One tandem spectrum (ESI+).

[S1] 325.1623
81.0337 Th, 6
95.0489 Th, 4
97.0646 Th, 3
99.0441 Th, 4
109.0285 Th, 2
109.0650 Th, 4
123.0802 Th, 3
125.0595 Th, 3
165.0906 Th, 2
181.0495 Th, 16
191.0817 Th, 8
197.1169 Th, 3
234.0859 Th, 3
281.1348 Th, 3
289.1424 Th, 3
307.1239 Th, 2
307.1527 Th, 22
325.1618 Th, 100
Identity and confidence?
Ion C15H26NaO6+, likely [M+Na]+ of C15H26O6; structure open. Estimated probability 0.91. tR 2.4 min.
Peaks:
  325.1618: C15H26NaO6+ precursor
  307.1527: C15H24NaO5+ (H2O lost)
  281.1348: C13H22NaO5+ (C2H4O lost)
  197.1169: C11H17O3+ (C4H9NaO3 lost)
  165.0906: C10H13O2+ (C5H13NaO4 lost)
  125.0595: C7H9O2+
  123.0802: C8H11O+
  109.0650: C7H9O+
  109.0285: C6H5O2+
  99.0441: C5H7O2+
  97.0646: C6H9O+
  95.0489: C6H7O+
  81.0337: C5H5O+

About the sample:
Source given for the study: Homo sapiens
Instrument: Q Exactive
Run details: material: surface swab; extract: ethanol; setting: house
Study: Homechem LCMS data
Accession: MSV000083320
